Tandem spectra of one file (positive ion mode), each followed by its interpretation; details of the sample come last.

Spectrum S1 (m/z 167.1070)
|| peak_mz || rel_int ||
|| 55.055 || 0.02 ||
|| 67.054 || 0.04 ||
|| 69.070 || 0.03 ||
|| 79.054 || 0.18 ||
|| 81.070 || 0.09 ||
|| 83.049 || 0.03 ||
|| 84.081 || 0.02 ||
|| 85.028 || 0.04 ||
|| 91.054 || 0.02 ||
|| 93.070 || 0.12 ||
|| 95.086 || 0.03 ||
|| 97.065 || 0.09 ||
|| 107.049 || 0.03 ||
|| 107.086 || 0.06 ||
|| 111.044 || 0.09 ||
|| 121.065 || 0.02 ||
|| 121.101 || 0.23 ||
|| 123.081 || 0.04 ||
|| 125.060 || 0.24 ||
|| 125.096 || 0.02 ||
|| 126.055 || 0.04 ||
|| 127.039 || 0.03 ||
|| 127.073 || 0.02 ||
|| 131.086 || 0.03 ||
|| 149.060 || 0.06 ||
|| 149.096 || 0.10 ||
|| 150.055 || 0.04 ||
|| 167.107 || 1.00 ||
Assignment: The ion is C10H15O2+. (p = 1.00). RT = 9.1 min.
Assigned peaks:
- 55.055 C4H7+ (loss of C6H8O2)
- 67.054 C5H7+ (loss of C5H8O2)
- 69.070 C5H9+ (loss of C5H6O2)
- 79.054 C6H7+ (loss of C4H8O2)
- 81.070 C6H9+ (loss of C4H6O2)
- 83.049 C5H7O+ (loss of C5H8O)
- 85.028 C4H5O2+ (loss of C6H10)
- 91.054 C7H7+ (loss of C3H8O2)
- 93.070 C7H9+ (loss of C3H6O2)
- 95.086 C7H11+ (loss of C3H4O2)
- 97.065 C6H9O+ (loss of C4H6O)
- 107.049 C7H7O+ (loss of C3H8O)
- 107.086 C8H11+ (loss of C2H4O2)
- 111.044 C6H7O2+ (loss of C4H8)
- 121.065 C8H9O+ (loss of C2H6O)
- 121.101 C9H13+ (loss of CH2O2)
- 123.081 C8H11O+ (loss of C2H4O)
- 125.060 C7H9O2+ (loss of C3H6)
- 125.096 C8H13O+ (loss of C2H2O)
- 131.086 C10H11+ (loss of 2 H2O)
- 149.096 C10H13O+ (loss of H2O)
- 167.107 C10H15O2+ (precursor)

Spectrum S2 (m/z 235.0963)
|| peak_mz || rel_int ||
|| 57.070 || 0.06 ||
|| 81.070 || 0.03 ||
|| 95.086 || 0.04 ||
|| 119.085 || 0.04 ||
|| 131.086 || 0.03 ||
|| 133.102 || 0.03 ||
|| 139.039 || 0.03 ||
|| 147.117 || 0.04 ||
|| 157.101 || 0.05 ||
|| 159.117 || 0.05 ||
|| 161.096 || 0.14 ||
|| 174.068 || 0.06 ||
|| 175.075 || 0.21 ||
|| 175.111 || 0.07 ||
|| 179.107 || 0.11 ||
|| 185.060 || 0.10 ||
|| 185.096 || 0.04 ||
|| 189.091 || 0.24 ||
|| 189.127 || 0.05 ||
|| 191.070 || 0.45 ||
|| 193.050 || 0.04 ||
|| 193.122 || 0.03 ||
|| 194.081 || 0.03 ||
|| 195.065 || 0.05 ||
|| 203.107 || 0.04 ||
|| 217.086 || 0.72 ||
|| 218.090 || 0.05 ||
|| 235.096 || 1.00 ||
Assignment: C13H15O4+; most likely C13H14O4 as [M+H]+. No structure assigned. (p = 0.84). RT = 9.1 min.
Assigned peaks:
- 57.070 C4H9+ (loss of C9H6O4)
- 81.070 C6H9+ (loss of C7H6O4)
- 95.086 C7H11+ (loss of C6H4O4)
- 119.085 C9H11+ (loss of C4H4O4)
- 131.086 C10H11+ (loss of C3H4O4)
- 133.102 C10H13+ (loss of C3H2O4)
- 139.039 C7H7O3+ (loss of C6H8O)
- 147.117 C11H15+ (loss of C2O4)
- 157.101 C12H13+ (loss of CH2O4)
- 161.096 C11H13O+ (loss of C2H2O3)
- 175.075 C11H11O2+ (loss of C2H4O2)
- 179.107 C11H15O2+ (loss of C2O2)
- 185.060 C12H9O2+ (loss of CH6O2)
- 189.091 C12H13O2+ (loss of CH2O2)
- 191.070 C11H11O3+ (loss of C2H4O)
- 193.050 C10H9O4+ (loss of C3H6)
- 195.065 C10H11O4+ (loss of C3H4)
- 217.086 C13H13O3+ (loss of H2O)
- 235.096 C13H15O4+ (precursor)

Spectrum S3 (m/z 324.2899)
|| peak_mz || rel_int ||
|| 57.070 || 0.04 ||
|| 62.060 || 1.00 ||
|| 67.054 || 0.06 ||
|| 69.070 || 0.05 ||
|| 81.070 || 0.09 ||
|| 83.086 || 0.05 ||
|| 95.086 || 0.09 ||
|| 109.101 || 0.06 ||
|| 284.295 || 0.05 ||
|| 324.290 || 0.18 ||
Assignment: [M+H]+ of NAE 18:2, C20H37NO2. (p = 0.97). RT = 9.1 min.
Assigned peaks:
- 57.070 C4H9+
- 62.060 C2H8NO+
- 67.054 C5H7+
- 69.070 C5H9+
- 81.070 C6H9+
- 83.086 C6H11+
- 95.086 C7H11+
- 109.101 C8H13+
- 324.290 C20H38NO2+ (precursor)

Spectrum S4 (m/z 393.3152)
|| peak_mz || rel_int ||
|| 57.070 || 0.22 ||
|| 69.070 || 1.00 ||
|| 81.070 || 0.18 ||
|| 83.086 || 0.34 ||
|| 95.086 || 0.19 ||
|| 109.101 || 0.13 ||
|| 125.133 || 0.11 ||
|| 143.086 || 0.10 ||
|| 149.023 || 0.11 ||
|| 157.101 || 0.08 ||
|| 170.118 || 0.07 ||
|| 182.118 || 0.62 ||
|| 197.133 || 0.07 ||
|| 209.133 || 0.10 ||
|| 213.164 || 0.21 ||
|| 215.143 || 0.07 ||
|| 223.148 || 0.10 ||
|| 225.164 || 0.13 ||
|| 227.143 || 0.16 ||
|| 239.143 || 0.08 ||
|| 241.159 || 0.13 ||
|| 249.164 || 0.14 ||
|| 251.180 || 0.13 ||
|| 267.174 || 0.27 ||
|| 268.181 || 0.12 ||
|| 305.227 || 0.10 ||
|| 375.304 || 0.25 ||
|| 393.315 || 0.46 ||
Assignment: The ion is C28H41O+. (p = 0.96). RT = 9.2 min.
Assigned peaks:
- 57.070 C4H9+
- 69.070 C5H9+
- 81.070 C6H9+
- 83.086 C6H11+
- 95.086 C7H11+
- 109.101 C8H13+
- 125.133 C9H17+
- 143.086 C11H11+
- 157.101 C12H13+
- 197.133 C15H17+ (loss of C13H24O)
- 209.133 C16H17+ (loss of C12H24O)
- 213.164 C16H21+ (loss of C12H20O)
- 215.143 C15H19O+ (loss of C13H22)
- 223.148 C17H19+ (loss of C11H22O)
- 225.164 C17H21+ (loss of C11H20O)
- 227.143 C16H19O+ (loss of C12H22)
- 239.143 C17H19O+ (loss of C11H22)
- 241.159 C17H21O+ (loss of C11H20)
- 249.164 C19H21+ (loss of C9H20O)
- 251.180 C19H23+ (loss of C9H18O)
- 267.174 C19H23O+ (loss of C9H18)
- 305.227 C23H29+ (loss of C5H12O)
- 375.304 C28H39+ (loss of H2O)
- 393.315 C28H41O+ (precursor)

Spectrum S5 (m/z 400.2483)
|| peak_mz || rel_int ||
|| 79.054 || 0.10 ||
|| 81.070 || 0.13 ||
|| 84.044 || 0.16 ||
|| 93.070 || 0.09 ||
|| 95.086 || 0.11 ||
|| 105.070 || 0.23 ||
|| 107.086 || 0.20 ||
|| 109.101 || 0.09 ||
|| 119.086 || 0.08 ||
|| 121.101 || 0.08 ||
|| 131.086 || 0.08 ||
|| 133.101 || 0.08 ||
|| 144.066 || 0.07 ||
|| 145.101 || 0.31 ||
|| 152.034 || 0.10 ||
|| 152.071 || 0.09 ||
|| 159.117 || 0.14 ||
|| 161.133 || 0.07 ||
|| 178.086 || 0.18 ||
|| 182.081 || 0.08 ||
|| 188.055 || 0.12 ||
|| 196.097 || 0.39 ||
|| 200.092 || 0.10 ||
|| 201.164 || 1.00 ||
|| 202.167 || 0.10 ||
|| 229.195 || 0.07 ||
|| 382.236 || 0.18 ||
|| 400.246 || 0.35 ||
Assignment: Formula C24H33NO4, ion [M+H]+. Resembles Altersetin (CC=CC=CC1C=CC2CC(C)CCC2C1(C)C(O)=C1C(=O)C(C(C)O)N=C1O) but not peak for peak; possibly an isomer. Ambiguous: CC=CC=CC1C=CC2CC(C)CCC2C1(C)C(=O)c1c(O)[nH]c(C(C)O)c1O fits too. RT = 9.2 min.
Assigned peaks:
- 79.054 C6H7+
- 81.070 C6H9+
- 84.044 C4H6NO+
- 93.070 C7H9+
- 95.086 C7H11+
- 105.070 C8H9+
- 107.086 C8H11+
- 109.101 C8H13+
- 119.086 C9H11+
- 121.101 C9H13+
- 131.086 C10H11+
- 133.101 C10H13+
- 145.101 C11H13+
- 152.034 C7H6NO3+
- 152.071 C8H10NO2+
- 159.117 C12H15+
- 161.133 C12H17+
- 178.086 C10H12NO2+
- 182.081 C9H12NO3+
- 196.097 C10H14NO3+
- 201.164 C15H21+ (loss of C9H13NO4)
- 400.246 C24H34NO4+ (precursor)

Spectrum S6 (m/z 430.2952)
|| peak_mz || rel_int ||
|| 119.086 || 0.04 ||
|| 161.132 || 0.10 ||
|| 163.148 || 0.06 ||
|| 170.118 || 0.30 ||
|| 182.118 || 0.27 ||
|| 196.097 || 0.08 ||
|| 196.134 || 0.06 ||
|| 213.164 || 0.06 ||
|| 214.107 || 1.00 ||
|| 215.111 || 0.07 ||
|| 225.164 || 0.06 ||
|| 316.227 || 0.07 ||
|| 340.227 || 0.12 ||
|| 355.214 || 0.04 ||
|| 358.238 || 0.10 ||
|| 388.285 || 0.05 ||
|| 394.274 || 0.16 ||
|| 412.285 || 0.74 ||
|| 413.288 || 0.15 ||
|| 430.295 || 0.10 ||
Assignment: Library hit: CCC(C)c1c(O)c(C(=O)C2C3C(C)CC(C)CC3C=CC2C2(C)OC2C)c(O)n1C; C26H39NO4; [M+H]+. RT = 9.2 min.
Assigned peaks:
- 119.086 C9H11+
- 161.132 C12H17+
- 163.148 C12H19+
- 170.118 C9H16NO2+ (*c1c(O)c(C(C)CC)n(C)c1O)
- 182.118 C10H16NO2+
- 196.097 C10H14NO3+ (*C(=O)c1c(O)c(C(C)CC)n(C)c1O)
- 196.134 C11H18NO2+
- 213.164 C16H21+
- 214.107 C10H16NO4+
- 225.164 C17H21+
- 316.227 C20H30NO2+ (loss of C6H10O2)
- 340.227 C22H30NO2+ (loss of C4H10O2)
- 358.238 C22H32NO3+ (*C1C=CC2CC(C)CC(C)C2C1C(=O)c1c(O)c(C(C)CC)n(C)c1O)
- 388.285 C24H38NO3+ (loss of C2H2O)
- 394.274 C26H36NO2+ (loss of 2 H2O)
- 412.285 C26H38NO3+ (loss of H2O)
- 430.295 C26H40NO4+ (precursor)

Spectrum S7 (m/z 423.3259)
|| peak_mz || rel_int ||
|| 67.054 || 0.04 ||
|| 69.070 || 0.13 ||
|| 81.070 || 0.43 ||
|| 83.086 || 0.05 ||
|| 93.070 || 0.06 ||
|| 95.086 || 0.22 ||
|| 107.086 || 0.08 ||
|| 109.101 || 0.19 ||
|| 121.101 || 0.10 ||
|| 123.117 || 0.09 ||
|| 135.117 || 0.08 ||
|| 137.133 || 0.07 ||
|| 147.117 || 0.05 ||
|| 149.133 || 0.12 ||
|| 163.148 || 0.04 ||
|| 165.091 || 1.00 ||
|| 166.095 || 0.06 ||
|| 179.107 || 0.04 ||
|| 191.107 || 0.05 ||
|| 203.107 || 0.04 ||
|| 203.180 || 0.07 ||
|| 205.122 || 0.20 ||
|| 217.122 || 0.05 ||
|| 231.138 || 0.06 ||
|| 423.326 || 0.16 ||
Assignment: The ion is C29H43O2+. (p = 1.00). RT = 9.2 min.
Possible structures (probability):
- Vatiquinone, CC(C)=CCCC(C)=CCCC(C)=CCCC(C)(O)CCC1=C(C)C(=O)C(C)=C(C)C1=O as [M+H-H2O]+: 0.30
- CC(C)=CCCC(C)=CC=CC(C)=CCCC1(C)CCc2c(C)c(O)c(C)c(C)c2O1 as [M+H]+: 0.10
- not listed: 0.60
Assigned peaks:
- 67.054 C5H7+
- 69.070 C5H9+
- 81.070 C6H9+
- 83.086 C6H11+
- 93.070 C7H9+
- 95.086 C7H11+
- 107.086 C8H11+
- 109.101 C8H13+
- 121.101 C9H13+
- 123.117 C9H15+
- 135.117 C10H15+
- 137.133 C10H17+
- 147.117 C11H15+
- 149.133 C11H17+
- 163.148 C12H19+
- 165.091 C10H13O2+
- 179.107 C11H15O2+
- 191.107 C12H15O2+
- 203.107 C13H15O2+
- 203.180 C15H23+
- 205.122 C13H17O2+
- 217.122 C14H17O2+
- 231.138 C15H19O2+ (loss of C14H24)
- 423.326 C29H43O2+ (precursor)

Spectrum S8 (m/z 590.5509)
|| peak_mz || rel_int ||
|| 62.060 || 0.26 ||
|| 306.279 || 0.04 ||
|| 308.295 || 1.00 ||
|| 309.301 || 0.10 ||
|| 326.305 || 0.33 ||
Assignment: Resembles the [M+H-H2O]+ spectrum of Cer 36:2;O2 (m/z 546.5245); the precursor differs by +C2H4O. 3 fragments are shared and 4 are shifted. That gives C38H72NO3+. The scaffold is a hypothesis. RT = 9.2 min.
Assigned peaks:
- 308.295 C20H38NO+
- 326.305 C20H40NO2+

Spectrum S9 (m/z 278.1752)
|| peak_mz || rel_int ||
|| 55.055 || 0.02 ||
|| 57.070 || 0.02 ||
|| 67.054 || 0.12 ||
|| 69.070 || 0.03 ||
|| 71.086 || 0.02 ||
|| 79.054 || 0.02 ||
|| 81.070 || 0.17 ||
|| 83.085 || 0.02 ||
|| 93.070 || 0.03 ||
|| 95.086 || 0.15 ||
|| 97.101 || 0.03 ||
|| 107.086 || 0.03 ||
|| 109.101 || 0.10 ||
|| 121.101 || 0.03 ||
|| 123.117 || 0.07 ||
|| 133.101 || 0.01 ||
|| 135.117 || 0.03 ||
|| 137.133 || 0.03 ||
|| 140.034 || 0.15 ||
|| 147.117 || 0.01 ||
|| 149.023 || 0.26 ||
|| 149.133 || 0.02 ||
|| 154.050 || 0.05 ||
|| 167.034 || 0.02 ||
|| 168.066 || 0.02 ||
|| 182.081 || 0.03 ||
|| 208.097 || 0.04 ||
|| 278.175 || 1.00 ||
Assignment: C16H24NO3+; most likely C16H23NO3 as [M+H]+. No structure assigned. (p = 0.97). RT = 9.2 min.
Possible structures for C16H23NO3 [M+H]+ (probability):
- Cordypyridone B, C=CC1(C)CC(C)CC(C)C1c1c(O)ccn(O)c1=O: 0.18
- CC1CC(C)C2c3c(ccn(O)c3=O)OC(C)C2(C)C1: 0.08
- Asperpyridone A, COn1ccc2c(c1=O)C1C(C)CC(C)CC1C(C)O2: 0.04
- Hypocrellutin A, CC1CC(C)C2c3c(ccn(O)c3=O)OC(C)(C1)C2C: 0.04
- Methyl pyridoxatin, C=CC1CC(C)CC(C)C1c1c(O)ccn(OC)c1=O: 0.03
- not listed: 0.63
Assigned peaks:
- 55.055 C4H7+
- 57.070 C4H9+
- 67.054 C5H7+
- 69.070 C5H9+
- 71.086 C5H11+
- 79.054 C6H7+ (loss of C10H17NO3)
- 81.070 C6H9+ (loss of C10H15NO3)
- 83.085 C6H11+ (loss of C10H13NO3)
- 93.070 C7H9+ (loss of C9H15NO3)
- 95.086 C7H11+ (loss of C9H13NO3)
- 97.101 C7H13+ (loss of C9H11NO3)
- 107.086 C8H11+ (loss of C8H13NO3)
- 109.101 C8H13+ (loss of C8H11NO3)
- 121.101 C9H13+ (loss of C7H11NO3)
- 123.117 C9H15+ (loss of C7H9NO3)
- 133.101 C10H13+ (loss of C6H11NO3)
- 135.117 C10H15+ (loss of C6H9NO3)
- 137.133 C10H17+ (loss of C6H7NO3)
- 140.034 C6H6NO3+ (loss of C10H18)
- 147.117 C11H15+ (loss of C5H9NO3)
- 149.023 C8H5O3+ (loss of C8H19N)
- 149.133 C11H17+ (loss of C5H7NO3)
- 154.050 C7H8NO3+ (loss of C9H16)
- 168.066 C8H10NO3+ (loss of C8H14)
- 182.081 C9H12NO3+ (loss of C7H12)
- 208.097 C11H14NO3+ (loss of C5H10)
- 278.175 C16H24NO3+ (precursor)

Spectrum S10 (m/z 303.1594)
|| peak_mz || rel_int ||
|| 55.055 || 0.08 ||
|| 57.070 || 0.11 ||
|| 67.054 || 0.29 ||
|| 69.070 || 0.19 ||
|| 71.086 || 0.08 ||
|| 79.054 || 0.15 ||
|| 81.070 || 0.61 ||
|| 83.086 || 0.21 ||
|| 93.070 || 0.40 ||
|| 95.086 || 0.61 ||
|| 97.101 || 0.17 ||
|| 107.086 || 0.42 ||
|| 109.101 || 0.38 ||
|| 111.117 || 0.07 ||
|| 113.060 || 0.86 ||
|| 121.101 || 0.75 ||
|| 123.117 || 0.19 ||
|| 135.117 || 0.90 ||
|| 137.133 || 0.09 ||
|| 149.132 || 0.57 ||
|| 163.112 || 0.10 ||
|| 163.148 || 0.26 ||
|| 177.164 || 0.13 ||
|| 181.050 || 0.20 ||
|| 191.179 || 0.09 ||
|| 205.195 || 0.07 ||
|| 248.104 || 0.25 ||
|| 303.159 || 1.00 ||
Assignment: The ion is C18H23O4+. (p = 0.96). RT = 9.2 min.
Assigned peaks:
- 55.055 C4H7+
- 57.070 C4H9+
- 67.054 C5H7+
- 69.070 C5H9+
- 71.086 C5H11+
- 79.054 C6H7+
- 81.070 C6H9+
- 83.086 C6H11+
- 93.070 C7H9+
- 95.086 C7H11+
- 97.101 C7H13+
- 107.086 C8H11+ (loss of C10H12O4)
- 109.101 C8H13+ (loss of C10H10O4)
- 111.117 C8H15+ (loss of C10H8O4)
- 113.060 C6H9O2+ (loss of C12H14O2)
- 121.101 C9H13+ (loss of C9H10O4)
- 123.117 C9H15+ (loss of C9H8O4)
- 135.117 C10H15+ (loss of C8H8O4)
- 137.133 C10H17+ (loss of C8H6O4)
- 149.132 C11H17+ (loss of C7H6O4)
- 163.112 C11H15O+ (loss of C7H8O3)
- 163.148 C12H19+ (loss of C6H4O4)
- 181.050 C9H9O4+ (loss of C9H14)
- 248.104 C14H16O4+•
- 303.159 C18H23O4+ (precursor)

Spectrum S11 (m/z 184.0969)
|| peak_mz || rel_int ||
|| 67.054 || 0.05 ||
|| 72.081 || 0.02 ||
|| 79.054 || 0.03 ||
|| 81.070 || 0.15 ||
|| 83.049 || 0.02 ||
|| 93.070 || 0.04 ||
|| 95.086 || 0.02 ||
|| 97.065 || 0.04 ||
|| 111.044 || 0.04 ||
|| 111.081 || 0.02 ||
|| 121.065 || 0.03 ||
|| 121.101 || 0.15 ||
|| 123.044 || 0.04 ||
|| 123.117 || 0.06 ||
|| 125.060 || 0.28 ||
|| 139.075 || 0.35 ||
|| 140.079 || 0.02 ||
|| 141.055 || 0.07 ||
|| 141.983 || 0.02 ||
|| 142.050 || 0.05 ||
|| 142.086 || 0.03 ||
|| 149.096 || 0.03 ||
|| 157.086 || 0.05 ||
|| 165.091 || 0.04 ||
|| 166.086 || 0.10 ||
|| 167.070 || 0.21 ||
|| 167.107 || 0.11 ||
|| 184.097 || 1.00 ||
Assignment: The ion is C9H14NO3+. (p = 1.00). RT = 9.2 min.
Possible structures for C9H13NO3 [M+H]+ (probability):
- 3-Aipta, CC(=O)C1=C(O)C(C(C)C)NC1=O: 0.18
- not listed: 0.82
Assigned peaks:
- 67.054 C5H7+ (loss of C4H7NO3)
- 72.081 C4H10N+ (loss of C5H4O3)
- 79.054 C6H7+ (loss of C3H7NO3)
- 81.070 C6H9+ (loss of C3H5NO3)
- 83.049 C5H7O+ (loss of C4H7NO2)
- 93.070 C7H9+ (loss of C2H5NO3)
- 95.086 C7H11+ (loss of C2H3NO3)
- 97.065 C6H9O+ (loss of C3H5NO2)
- 111.044 C6H7O2+ (loss of C3H7NO)
- 111.081 C7H11O+ (loss of C2H3NO2)
- 121.065 C8H9O+ (loss of CH5NO2)
- 123.044 C7H7O2+ (loss of C2H7NO)
- 125.060 C7H9O2+ (loss of C2H5NO)
- 139.075 C8H11O2+ (loss of CH3NO)
- 141.055 C7H9O3+ (loss of C2H5N)
- 142.050 C6H8NO3+ (loss of C3H6)
- 142.086 C7H12NO2+ (loss of C2H2O)
- 157.086 C8H13O3+ (loss of HCN)
- 166.086 C9H12NO2+ (loss of H2O)
- 167.070 C9H11O3+ (loss of NH3)
- 184.097 C9H14NO3+ (precursor)

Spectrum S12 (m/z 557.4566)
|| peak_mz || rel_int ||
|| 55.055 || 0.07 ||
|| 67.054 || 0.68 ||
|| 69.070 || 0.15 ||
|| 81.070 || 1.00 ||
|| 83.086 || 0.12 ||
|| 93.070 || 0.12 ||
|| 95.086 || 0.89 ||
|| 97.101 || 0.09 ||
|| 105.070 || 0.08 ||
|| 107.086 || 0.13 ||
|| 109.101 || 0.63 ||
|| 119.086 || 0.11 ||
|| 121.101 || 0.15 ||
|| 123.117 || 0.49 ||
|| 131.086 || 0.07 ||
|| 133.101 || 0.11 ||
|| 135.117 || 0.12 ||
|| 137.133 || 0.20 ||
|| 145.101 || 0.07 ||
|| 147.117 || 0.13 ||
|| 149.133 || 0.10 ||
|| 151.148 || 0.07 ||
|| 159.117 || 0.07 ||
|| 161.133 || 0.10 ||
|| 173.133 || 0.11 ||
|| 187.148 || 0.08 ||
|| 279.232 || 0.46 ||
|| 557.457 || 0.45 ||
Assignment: The ion is C36H61O4+. (p = 1.00). RT = 9.3 min.
Assigned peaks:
- 55.055 C4H7+
- 67.054 C5H7+
- 69.070 C5H9+
- 81.070 C6H9+
- 83.086 C6H11+
- 93.070 C7H9+
- 95.086 C7H11+
- 97.101 C7H13+
- 105.070 C8H9+
- 107.086 C8H11+
- 109.101 C8H13+
- 119.086 C9H11+
- 121.101 C9H13+
- 123.117 C9H15+
- 131.086 C10H11+
- 133.101 C10H13+
- 135.117 C10H15+
- 137.133 C10H17+
- 145.101 C11H13+
- 147.117 C11H15+
- 149.133 C11H17+
- 151.148 C11H19+
- 159.117 C12H15+
- 161.133 C12H17+
- 173.133 C13H17+
- 187.148 C14H19+
- 279.232 C18H31O2+
- 557.457 C36H61O4+ (precursor)

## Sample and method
Mass spectrometer: Q Exactive
Run type: pooled QC
Method: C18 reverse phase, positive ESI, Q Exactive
Dataset: Chemical and Genetic Fungal Diversity
